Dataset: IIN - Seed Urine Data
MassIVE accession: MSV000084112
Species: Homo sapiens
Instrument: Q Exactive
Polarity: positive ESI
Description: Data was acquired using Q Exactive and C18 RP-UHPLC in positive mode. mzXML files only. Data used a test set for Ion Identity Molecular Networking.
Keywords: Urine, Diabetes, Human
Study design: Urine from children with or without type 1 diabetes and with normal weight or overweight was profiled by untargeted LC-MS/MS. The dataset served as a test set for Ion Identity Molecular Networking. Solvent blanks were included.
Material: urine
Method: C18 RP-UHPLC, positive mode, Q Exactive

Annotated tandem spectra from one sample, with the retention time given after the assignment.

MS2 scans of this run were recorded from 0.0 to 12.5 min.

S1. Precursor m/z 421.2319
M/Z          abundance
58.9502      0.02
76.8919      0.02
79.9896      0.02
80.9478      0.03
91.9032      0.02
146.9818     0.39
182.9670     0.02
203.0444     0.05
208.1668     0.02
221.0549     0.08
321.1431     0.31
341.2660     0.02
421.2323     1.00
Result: Likely formula C18H39O7P ([M+Na]+, ion C18H39NaO7P+). Retention 6.4 min.
Peak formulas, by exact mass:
- m/z 421.2323 precursor
- m/z 341.2660 C18H38NaO4+ (loss of HPO3)
- m/z 321.1431 C12H27NaO6P+
- m/z 221.0549 C6H15NaO5P+
- m/z 203.0444 C6H13NaO4P+
- m/z 182.9670 CH5NaO7P+
- m/z 146.9818 C2H5NaO4P+
Chance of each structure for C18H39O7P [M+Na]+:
- Tri(butoxyethyl)phosphate, CCCCOCCOP(=O)(OCCOCCCC)OCCOCCCC 0.17
- something else 0.83

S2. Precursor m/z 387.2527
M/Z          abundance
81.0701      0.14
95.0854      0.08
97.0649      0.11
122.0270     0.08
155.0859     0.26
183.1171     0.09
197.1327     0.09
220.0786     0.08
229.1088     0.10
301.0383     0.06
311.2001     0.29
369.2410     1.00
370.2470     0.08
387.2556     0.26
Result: Composition C24H35O4+; not identified further. Retention 5.1 min.
Peak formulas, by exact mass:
- m/z 387.2556 precursor
- m/z 369.2410 C24H33O3+ (loss of H2O)
- m/z 311.2001 C21H27O2+ (loss of C3H8O2)
- m/z 197.1327 C15H17+
- m/z 183.1171 C14H15+
- m/z 155.0859 C12H11+
- m/z 97.0649 C6H9O+
- m/z 95.0854 C7H11+
- m/z 81.0701 C6H9+

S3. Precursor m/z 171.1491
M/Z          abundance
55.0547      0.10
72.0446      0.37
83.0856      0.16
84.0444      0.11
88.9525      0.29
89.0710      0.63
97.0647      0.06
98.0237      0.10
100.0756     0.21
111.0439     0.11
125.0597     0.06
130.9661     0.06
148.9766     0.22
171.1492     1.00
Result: Composition C9H19N2O+; not identified further. Retention 5.2 min.
Peak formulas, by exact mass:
- m/z 171.1492 precursor
- m/z 100.0756 C5H10NO+ (loss of C4H9N)
- m/z 97.0647 C6H9O+ (loss of C3H10N2)
- m/z 89.0710 C3H9N2O+ (loss of C6H10)
- m/z 84.0444 C4H6NO+ (loss of C5H13N)
- m/z 83.0856 C6H11+ (loss of C3H8N2O)
- m/z 72.0446 C3H6NO+ (loss of C6H13N)
- m/z 55.0547 C4H7+
Chance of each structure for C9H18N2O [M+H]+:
- 3-Cyclohexyl-1,1-dimethylurea, CN(C)C(=O)NC1CCCCC1 0.36
- something else 0.64

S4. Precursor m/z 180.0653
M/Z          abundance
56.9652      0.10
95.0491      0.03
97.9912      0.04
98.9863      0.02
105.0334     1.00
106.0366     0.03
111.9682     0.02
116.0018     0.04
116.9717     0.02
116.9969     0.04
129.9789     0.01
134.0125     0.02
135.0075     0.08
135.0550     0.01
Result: Composition C9H10NO3+; not identified further. Class: Benzene and substituted derivatives. Retention 5.4 min.
Peak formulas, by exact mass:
- m/z 105.0334 C7H5O+ (loss of C2H5NO2)

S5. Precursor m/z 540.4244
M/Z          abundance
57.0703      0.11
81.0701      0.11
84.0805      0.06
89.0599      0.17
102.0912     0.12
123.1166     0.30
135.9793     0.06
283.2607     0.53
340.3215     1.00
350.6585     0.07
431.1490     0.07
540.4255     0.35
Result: Likely formula C31H57NO6 ([M+H]+, ion C31H58NO6+). Class: Fatty Acyls. Retention 6.9 min.
Peak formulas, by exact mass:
- m/z 540.4255 precursor
- m/z 340.3215 C21H42NO2+
- m/z 123.1166 C9H15+
- m/z 102.0912 C5H12NO+
- m/z 84.0805 C5H10N+
- m/z 81.0701 C6H9+
- m/z 57.0703 C4H9+
Chance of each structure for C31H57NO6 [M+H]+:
- CCCCCCCCCCCCCCCC(=O)OCCN1C(C)(C)CC(OC(=O)CCC(=O)O)CC1(C)C (in silico) 0.23
- something else 0.77

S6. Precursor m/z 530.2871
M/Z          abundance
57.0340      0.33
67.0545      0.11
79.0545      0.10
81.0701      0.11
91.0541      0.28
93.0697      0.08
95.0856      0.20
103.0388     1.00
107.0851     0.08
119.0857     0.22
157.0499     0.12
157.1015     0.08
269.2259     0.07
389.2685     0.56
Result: Composition C26H45NO8P+; not identified further. Class: Glycerophospholipids. Retention 6.2 min.
Peak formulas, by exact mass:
- m/z 389.2685 C24H37O4+
- m/z 269.2259 C20H29+
- m/z 157.1015 C12H13+
- m/z 157.0499 C7H9O4+
- m/z 119.0857 C9H11+
- m/z 107.0851 C8H11+
- m/z 103.0388 C4H7O3+
- m/z 95.0856 C7H11+
- m/z 93.0697 C7H9+
- m/z 91.0541 C7H7+
- m/z 81.0701 C6H9+
- m/z 79.0545 C6H7+
- m/z 67.0545 C5H7+
- m/z 57.0340 C3H5O+

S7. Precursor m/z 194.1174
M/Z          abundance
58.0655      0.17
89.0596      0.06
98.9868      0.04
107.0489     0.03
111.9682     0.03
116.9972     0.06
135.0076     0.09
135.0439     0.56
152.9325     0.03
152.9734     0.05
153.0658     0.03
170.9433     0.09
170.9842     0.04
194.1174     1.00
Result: Composition C11H16NO2+; not identified further. Retention 5.1 min.
Peak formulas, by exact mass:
- m/z 194.1174 precursor
- m/z 135.0439 C8H7O2+ (loss of C3H9N)
- m/z 107.0489 C7H7O+ (loss of C4H9NO)
- m/z 58.0655 C3H8N+

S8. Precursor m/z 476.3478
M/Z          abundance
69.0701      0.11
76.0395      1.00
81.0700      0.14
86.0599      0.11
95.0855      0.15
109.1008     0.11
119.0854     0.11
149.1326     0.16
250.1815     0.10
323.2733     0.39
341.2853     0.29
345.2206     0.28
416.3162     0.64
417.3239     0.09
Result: Likely formula C27H45N3O4 ([M+H]+, ion C27H46N3O4+). Class: Steroids and steroid derivatives. Retention 5.1 min.
Peak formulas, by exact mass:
- m/z 416.3162 C26H42NO3+ (loss of CH4N2O)
- m/z 341.2853 C24H37O+
- m/z 323.2733 C24H35+
- m/z 149.1326 C11H17+
- m/z 119.0854 C9H11+
- m/z 109.1008 C8H13+
- m/z 95.0855 C7H11+
- m/z 86.0599 C4H8NO+
- m/z 81.0700 C6H9+
- m/z 76.0395 C2H6NO2+
- m/z 69.0701 C5H9+
Chance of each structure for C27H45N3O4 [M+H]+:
- CC(CCC(=O)NCC(=O)O)C1CCC2C3CCC4CC(NC(N)=O)CCC4(C)C3CCC12C (in silico) 0.15
- something else 0.85

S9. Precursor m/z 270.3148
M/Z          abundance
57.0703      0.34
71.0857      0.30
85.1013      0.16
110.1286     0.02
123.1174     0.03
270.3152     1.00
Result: Composition C18H40N+; not identified further. Class: Organonitrogen compounds. Retention 6.8 min.
Peak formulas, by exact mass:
- m/z 270.3152 precursor
- m/z 85.1013 C6H13+
- m/z 71.0857 C5H11+
- m/z 57.0703 C4H9+

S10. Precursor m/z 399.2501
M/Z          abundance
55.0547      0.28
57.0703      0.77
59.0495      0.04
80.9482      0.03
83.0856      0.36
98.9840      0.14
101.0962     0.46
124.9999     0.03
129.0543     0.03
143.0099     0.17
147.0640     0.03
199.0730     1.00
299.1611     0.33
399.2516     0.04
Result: C18H39O7P, seen as [M+H]+; assigned to Tri(butoxyethyl)phosphate, CCCCOCCOP(=O)(OCCOCCCC)OCCOCCCC. Class: Organic phosphoric acids and derivatives. Retention 6.4 min.
Peak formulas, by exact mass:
- m/z 399.2516 precursor
- m/z 299.1611 C12H28O6P+
- m/z 199.0730 C6H16O5P+
- m/z 143.0099 C2H8O5P+
- m/z 101.0962 C6H13O+
- m/z 98.9840 H4O4P+
- m/z 83.0856 C6H11+
- m/z 59.0495 C3H7O+
- m/z 57.0703 C4H9+
- m/z 55.0547 C4H7+
Chance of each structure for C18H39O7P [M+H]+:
- Tri(butoxyethyl)phosphate, CCCCOCCOP(=O)(OCCOCCCC)OCCOCCCC 0.97
- something else 0.03

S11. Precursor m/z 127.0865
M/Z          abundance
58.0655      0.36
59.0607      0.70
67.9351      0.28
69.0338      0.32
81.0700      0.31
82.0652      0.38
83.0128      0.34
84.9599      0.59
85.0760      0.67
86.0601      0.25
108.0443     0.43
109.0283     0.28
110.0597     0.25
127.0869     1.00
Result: Composition C6H11N2O+; not identified further. Retention 7.2 min.
Peak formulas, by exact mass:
- m/z 127.0869 precursor
- m/z 110.0597 C6H8NO+ (loss of NH3)
- m/z 86.0601 C4H8NO+ (loss of C2H3N)
- m/z 85.0760 C4H9N2+ (loss of C2H2O)
- m/z 82.0652 C5H8N+ (loss of CH3NO)
- m/z 69.0338 C4H5O+ (loss of C2H6N2)
- m/z 59.0607 C2H7N2+ (loss of C4H4O)
- m/z 58.0655 C3H8N+ (loss of C3H3NO)

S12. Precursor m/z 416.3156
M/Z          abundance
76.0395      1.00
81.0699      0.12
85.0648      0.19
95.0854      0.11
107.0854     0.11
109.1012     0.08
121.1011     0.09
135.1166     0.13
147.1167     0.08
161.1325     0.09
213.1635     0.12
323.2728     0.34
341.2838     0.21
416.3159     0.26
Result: Composition C26H42NO3+; not identified further. Retention 5.1 min.
Peak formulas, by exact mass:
- m/z 416.3159 precursor
- m/z 341.2838 C24H37O+ (loss of C2H5NO2)
- m/z 323.2728 C24H35+ (loss of C2H7NO3)
- m/z 213.1635 C16H21+
- m/z 161.1325 C12H17+
- m/z 147.1167 C11H15+
- m/z 135.1166 C10H15+
- m/z 121.1011 C9H13+
- m/z 109.1012 C8H13+
- m/z 107.0854 C8H11+
- m/z 95.0854 C7H11+
- m/z 85.0648 C5H9O+
- m/z 81.0699 C6H9+
- m/z 76.0395 C2H6NO2+

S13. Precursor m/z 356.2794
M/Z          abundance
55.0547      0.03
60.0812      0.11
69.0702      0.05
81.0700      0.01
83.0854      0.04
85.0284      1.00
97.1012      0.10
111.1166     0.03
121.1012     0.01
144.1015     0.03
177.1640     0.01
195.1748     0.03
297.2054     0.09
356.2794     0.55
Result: Level 3: CAR 13:1 | C20H37NO4 | [M+H]+. Retention 5.2 min.
Peak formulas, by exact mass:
- m/z 356.2794 precursor
- m/z 297.2054 C17H29O4+ (loss of C3H9N)
- m/z 97.1012 C7H13+
- m/z 85.0284 C4H5O2+
- m/z 83.0854 C6H11+
- m/z 69.0702 C5H9+
- m/z 60.0812 C3H10N+

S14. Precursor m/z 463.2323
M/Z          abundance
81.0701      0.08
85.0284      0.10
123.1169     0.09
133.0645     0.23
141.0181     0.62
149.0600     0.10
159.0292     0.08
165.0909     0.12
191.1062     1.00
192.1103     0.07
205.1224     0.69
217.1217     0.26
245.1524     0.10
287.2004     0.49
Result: Composition C25H35O8+; not identified further. Retention 5.2 min.
Peak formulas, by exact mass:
- m/z 287.2004 C19H27O2+
- m/z 245.1524 C16H21O2+
- m/z 217.1217 C14H17O2+
- m/z 205.1224 C13H17O2+
- m/z 191.1062 C12H15O2+
- m/z 165.0909 C10H13O2+
- m/z 159.0292 C6H7O5+
- m/z 149.0600 C9H9O2+
- m/z 141.0181 C6H5O4+
- m/z 133.0645 C9H9O+
- m/z 123.1169 C9H15+
- m/z 85.0284 C4H5O2+
- m/z 81.0701 C6H9+

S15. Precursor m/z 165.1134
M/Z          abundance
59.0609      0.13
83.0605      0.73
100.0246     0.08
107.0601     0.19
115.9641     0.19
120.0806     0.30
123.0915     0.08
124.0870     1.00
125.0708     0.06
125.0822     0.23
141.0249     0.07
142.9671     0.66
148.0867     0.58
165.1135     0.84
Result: Composition C8H13N4+; not identified further. Retention 7.1 min.
Peak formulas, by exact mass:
- m/z 165.1135 precursor
- m/z 148.0867 C8H10N3+ (loss of NH3)
- m/z 125.0822 C5H9N4+ (loss of C3H4)
- m/z 124.0870 C6H10N3+ (loss of C2H3N)
- m/z 123.0915 C7H11N2+ (loss of CH2N2)
- m/z 107.0601 C6H7N2+ (loss of C2H6N2)
- m/z 83.0605 C4H7N2+ (loss of C4H6N2)
- m/z 59.0609 C2H7N2+

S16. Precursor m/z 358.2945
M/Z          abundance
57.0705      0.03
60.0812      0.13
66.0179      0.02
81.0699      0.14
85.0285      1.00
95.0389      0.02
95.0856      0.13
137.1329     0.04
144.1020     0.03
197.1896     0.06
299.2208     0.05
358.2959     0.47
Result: [M+H]+ of CAR 13:0, C20H39NO4 (rule-based lipid annotation). Retention 5.5 min.
Peak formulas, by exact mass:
- m/z 358.2959 precursor
- m/z 299.2208 C17H31O4+ (loss of C3H9N)
- m/z 197.1896 C13H25O+
- m/z 95.0856 C7H11+
- m/z 85.0285 C4H5O2+
- m/z 81.0699 C6H9+
- m/z 60.0812 C3H10N+

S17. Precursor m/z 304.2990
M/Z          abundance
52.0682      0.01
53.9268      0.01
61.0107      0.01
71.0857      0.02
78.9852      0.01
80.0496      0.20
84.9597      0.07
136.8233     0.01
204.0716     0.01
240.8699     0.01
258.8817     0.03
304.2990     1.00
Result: Cetylpyridinium, CCCCCCCCCCCCCCCC[n+]1ccccc1 or a close isomer (C21H38N, [M]+). Class: Pyridines and derivatives. Retention 6.7 min.
Peak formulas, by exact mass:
- m/z 304.2990 precursor
- m/z 80.0496 C5H6N+
- m/z 71.0857 C5H11+
Chance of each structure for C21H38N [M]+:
- Cetylpyridinium, CCCCCCCCCCCCCCCC[n+]1ccccc1 0.93
- something else 0.07

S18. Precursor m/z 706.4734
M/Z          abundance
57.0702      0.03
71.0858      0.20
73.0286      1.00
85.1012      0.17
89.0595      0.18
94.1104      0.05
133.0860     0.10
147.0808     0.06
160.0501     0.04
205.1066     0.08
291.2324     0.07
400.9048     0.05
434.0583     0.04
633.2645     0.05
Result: Likely formula C36H64O12 ([M+NH4]+, ion C36H68NO12+). Retention 7.1 min.
Peak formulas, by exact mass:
- m/z 291.2324 C19H31O2+
- m/z 205.1066 C9H17O5+
- m/z 147.0808 C10H11O+
- m/z 133.0860 C6H13O3+
- m/z 89.0595 C4H9O2+
- m/z 85.1012 C6H13+
- m/z 73.0286 C3H5O2+
- m/z 71.0858 C5H11+
Chance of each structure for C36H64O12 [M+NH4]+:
- CCCCCCCCCc1ccc(OCCOCCOCCOCCOCCOCCOCCOCCOCCOCCOC=O)cc1 (in silico) 0.15
- CCCCCCCCCc1ccc(OCCOCCOCCOCCOCCOCCOCCOCCOCCOCC(=O)OC)cc1 0.08
- CCCCCCCCCc1ccc(OCCOCCOCCOCCOCCOCCOCCOCCOCCOCCC(=O)O)cc1 0.07
- something else 0.70

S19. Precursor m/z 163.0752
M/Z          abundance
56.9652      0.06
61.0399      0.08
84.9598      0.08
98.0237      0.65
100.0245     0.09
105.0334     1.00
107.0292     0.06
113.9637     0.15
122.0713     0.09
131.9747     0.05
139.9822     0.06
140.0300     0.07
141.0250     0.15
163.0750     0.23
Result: Composition C10H11O2+; not identified further. Retention 7.1 min.
Peak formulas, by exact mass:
- m/z 163.0750 precursor
- m/z 105.0334 C7H5O+ (loss of C3H6O)
Chance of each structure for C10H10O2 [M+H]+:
- Benzoylacetone, CC(=O)CC(=O)c1ccccc1 0.09
- Allyl benzoate, C=CCOC(=O)c1ccccc1 0.06
- something else 0.85

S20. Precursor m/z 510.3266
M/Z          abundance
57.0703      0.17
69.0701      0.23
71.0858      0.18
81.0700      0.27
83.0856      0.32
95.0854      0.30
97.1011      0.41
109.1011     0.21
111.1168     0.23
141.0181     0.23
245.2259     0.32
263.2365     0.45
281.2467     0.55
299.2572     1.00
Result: Likely formula C24H44O10 ([M+NH4]+, ion C24H48NO10+). Retention 5.1 min.
Peak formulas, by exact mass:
- m/z 299.2572 C18H35O3+
- m/z 281.2467 C18H33O2+
- m/z 263.2365 C18H31O+
- m/z 245.2259 C18H29+
- m/z 141.0181 C6H5O4+
- m/z 111.1168 C8H15+
- m/z 109.1011 C8H13+
- m/z 97.1011 C7H13+
- m/z 95.0854 C7H11+
- m/z 83.0856 C6H11+
- m/z 81.0700 C6H9+
- m/z 71.0858 C5H11+
- m/z 69.0701 C5H9+
- m/z 57.0703 C4H9+

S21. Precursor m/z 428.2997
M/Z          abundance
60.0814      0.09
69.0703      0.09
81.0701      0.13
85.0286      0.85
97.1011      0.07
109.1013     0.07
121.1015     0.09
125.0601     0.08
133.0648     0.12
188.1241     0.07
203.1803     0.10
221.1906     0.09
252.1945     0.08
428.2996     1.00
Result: CAR 16:2;O2, C23H41NO6, [M+H]+; acylcarnitine by its class-specific fragments. Retention 5.1 min.
Peak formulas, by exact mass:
- m/z 428.2996 precursor
- m/z 221.1906 C15H25O+
- m/z 203.1803 C15H23+
- m/z 133.0648 C9H9O+
- m/z 125.0601 C7H9O2+
- m/z 121.1015 C9H13+
- m/z 109.1013 C8H13+
- m/z 97.1011 C7H13+
- m/z 85.0286 C4H5O2+
- m/z 81.0701 C6H9+
- m/z 69.0703 C5H9+
- m/z 60.0814 C3H10N+

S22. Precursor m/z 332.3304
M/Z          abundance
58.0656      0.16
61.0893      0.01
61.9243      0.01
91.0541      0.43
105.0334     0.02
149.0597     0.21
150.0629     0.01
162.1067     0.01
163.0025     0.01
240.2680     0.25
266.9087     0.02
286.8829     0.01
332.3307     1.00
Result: Benzyl-dimethyl-tetradecylammonium, CCCCCCCCCCCCCC[N+](C)(C)Cc1ccccc1 or a close isomer (C23H42N, [M]+). Retention 6.6 min.
Peak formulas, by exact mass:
- m/z 332.3307 precursor
- m/z 240.2680 C16H34N+ (loss of C7H8)
- m/z 91.0541 C7H7+
- m/z 58.0656 C3H8N+
Chance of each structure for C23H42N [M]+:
- Benzyl-dimethyl-tetradecylammonium, CCCCCCCCCCCCCC[N+](C)(C)Cc1ccccc1 0.93
- something else 0.07

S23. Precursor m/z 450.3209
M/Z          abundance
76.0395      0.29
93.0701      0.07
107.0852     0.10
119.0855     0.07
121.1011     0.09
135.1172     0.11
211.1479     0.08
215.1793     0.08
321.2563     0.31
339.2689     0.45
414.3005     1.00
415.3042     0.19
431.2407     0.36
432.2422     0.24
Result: Glycoursodeoxycholic acid, CC(CCC(=O)NCC(=O)O)C1CCC2C3C(O)CC4CC(O)CCC4(C)C3CCC12C or a close isomer (C26H43NO5, [M+H]+). Retention 5.1 min.
Peak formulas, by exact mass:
- m/z 414.3005 C26H40NO3+ (loss of 2 H2O)
- m/z 339.2689 C24H35O+
- m/z 321.2563 C24H33+
- m/z 215.1793 C16H23+
- m/z 211.1479 C16H19+
- m/z 135.1172 C10H15+
- m/z 121.1011 C9H13+
- m/z 119.0855 C9H11+
- m/z 107.0852 C8H11+
- m/z 93.0701 C7H9+
- m/z 76.0395 C2H6NO2+
Chance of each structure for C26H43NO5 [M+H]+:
- glycodeoxycholic acid, CC(CCC(=O)NCC(=O)O)C1CCC2C3CCC4CC(O)CCC4(C)C3CC(O)C12C 0.30
- Glycoursodeoxycholic acid, CC(CCC(=O)NCC(=O)O)C1CCC2C3C(O)CC4CC(O)CCC4(C)C3CCC12C 0.11
- something else 0.59

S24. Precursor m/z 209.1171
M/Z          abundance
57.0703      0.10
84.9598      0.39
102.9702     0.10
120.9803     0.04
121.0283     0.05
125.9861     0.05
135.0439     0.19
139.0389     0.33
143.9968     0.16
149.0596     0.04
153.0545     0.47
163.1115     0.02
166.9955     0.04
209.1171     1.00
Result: Composition C12H17O3+; not identified further. Retention 5.2 min.
Peak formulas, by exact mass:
- m/z 209.1171 precursor
- m/z 153.0545 C8H9O3+ (loss of C4H8)
- m/z 149.0596 C9H9O2+ (loss of C3H8O)
- m/z 139.0389 C7H7O3+ (loss of C5H10)
- m/z 135.0439 C8H7O2+ (loss of C4H10O)
- m/z 121.0283 C7H5O2+ (loss of C5H12O)
- m/z 57.0703 C4H9+
Chance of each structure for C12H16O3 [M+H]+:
- 1-(2,4-dihydroxyphenyl)-3-methylpentan-1-one, CCC(C)CC(=O)c1ccc(O)cc1O 0.10
- 1-(2,4-dihydroxyphenyl)-3,3-dimethylbutan-1-one, CC(C)(C)CC(=O)c1ccc(O)cc1O 0.03
- something else 0.87

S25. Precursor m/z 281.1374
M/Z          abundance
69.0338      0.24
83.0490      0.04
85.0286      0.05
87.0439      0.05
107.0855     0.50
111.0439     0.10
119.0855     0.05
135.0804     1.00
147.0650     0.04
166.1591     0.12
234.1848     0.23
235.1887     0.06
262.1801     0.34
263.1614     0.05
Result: Composition C15H21O5+; not identified further. Retention 5.5 min.
Peak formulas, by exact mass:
- m/z 147.0650 C6H11O4+
- m/z 135.0804 C9H11O+
- m/z 119.0855 C9H11+
- m/z 111.0439 C6H7O2+
- m/z 107.0855 C8H11+
- m/z 87.0439 C4H7O2+
- m/z 85.0286 C4H5O2+
- m/z 83.0490 C5H7O+
- m/z 69.0338 C4H5O+
Chance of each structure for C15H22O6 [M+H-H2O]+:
- Cc1ccc(C2OC(CO)C(O)C(C(O)CO)O2)cc1C 0.18
- Cc1ccc(C2OCC(O)C(C(O)C(O)CO)O2)cc1C 0.08
- something else 0.74
